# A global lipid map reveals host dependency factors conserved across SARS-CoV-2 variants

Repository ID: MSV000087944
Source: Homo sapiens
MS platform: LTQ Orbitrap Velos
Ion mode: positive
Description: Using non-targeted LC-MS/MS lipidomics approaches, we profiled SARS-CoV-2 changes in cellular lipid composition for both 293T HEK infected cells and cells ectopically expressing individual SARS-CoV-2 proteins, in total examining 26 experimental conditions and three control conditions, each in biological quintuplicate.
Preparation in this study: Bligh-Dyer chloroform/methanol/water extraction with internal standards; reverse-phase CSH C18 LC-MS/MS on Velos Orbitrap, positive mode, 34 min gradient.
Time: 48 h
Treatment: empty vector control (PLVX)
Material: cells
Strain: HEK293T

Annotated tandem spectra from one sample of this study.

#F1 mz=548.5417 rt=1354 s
252.270 -- 13 = C17H34N+
264.270 -- 100 = C18H34N+
282.280 -- 20 = C18H36NO+
-> [M+H-H2O]+ of Cer 18:1;O2/18:0, C36H71NO3 (rule-based lipid annotation).

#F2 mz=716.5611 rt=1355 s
95.086 -- 4
97.102 -- 3
109.102 -- 2
121.101 -- 3
135.117 -- 3
265.254 -- 3
280.301 -- 8 = C19H38N+
325.275 -- 24 = C20H37O3+
339.291 -- 100 = C21H39O3+
353.306 -- 23 = C22H41O3+
364.262 -- 3
367.322 -- 3
378.278 -- 14 = C19H41NO4P+
392.294 -- 3
-> Likely formula C40H78NO7P ([M+H]+, ion C40H79NO7P+). Class: Glycerophospholipids.

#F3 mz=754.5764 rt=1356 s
93.070 -- 3
95.086 -- 8 = C7H11+
107.086 -- 3
109.102 -- 4 = C8H13+
121.102 -- 3
123.117 -- 2
135.117 -- 2
266.285 -- 4 = C18H36N+
294.317 -- 9 = C20H40N+
363.291 -- 100 = C23H39O3+
364.263 -- 6 = C18H39NO4P+
391.322 -- 43 = C25H43O3+
392.294 -- 16 = C20H43NO4P+
-> Composition C43H81NO7P+; not identified further. Class: Glycerophospholipids.

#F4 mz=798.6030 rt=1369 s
95.086 -- 3
109.102 -- 2
125.000 -- 2
146.982 -- 17
184.074 -- 100 = C5H15NO4P+
593.553 -- 7 = C38H73O4+
615.535 -- 7 = C40H71O4+
657.584 -- 22 = C43H77O4+
739.530 -- 3
-> Composition C45H85NO8P+; not identified further. Class: Glycerophospholipids.

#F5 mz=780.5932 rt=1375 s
91.055 -- 2
93.070 -- 4 = C7H9+
95.086 -- 5 = C7H11+
105.070 -- 3
107.086 -- 3
109.102 -- 3
119.086 -- 3
121.102 -- 4 = C9H13+
133.102 -- 2
135.118 -- 3
294.317 -- 10 = C20H40N+
389.307 -- 100 = C25H41O3+
392.294 -- 16 = C20H43NO4P+
-> Composition C45H83NO7P+; not identified further. Class: Glycerophospholipids.

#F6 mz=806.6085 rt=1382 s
91.055 -- 4
93.070 -- 6 = C7H9+
95.086 -- 7 = C7H11+
105.070 -- 4
107.086 -- 4 = C8H11+
109.102 -- 3
119.086 -- 5 = C9H11+
121.102 -- 5 = C9H13+
131.086 -- 3
133.102 -- 4
135.117 -- 3
294.317 -- 12 = C20H40N+
392.294 -- 19 = C20H43NO4P+
415.322 -- 100 = C27H43O3+
-> Composition C47H85NO7P+; not identified further. Class: Glycerophospholipids.

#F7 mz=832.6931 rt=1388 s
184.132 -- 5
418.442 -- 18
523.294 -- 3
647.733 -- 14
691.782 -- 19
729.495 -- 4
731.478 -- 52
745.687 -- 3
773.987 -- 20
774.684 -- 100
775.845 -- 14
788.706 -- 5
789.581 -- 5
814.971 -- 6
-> Not annotated.

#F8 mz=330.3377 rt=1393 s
117.084 -- 4
118.102 -- 12
119.147 -- 4
144.087 -- 7
159.065 -- 4
207.213 -- 4
238.239 -- 8
246.311 -- 4
251.882 -- 4
257.058 -- 10
286.268 -- 2
287.279 -- 10
311.342 -- 23
312.328 -- 100 = C20H42NO+
-> Composition C20H44NO2+; not identified further.
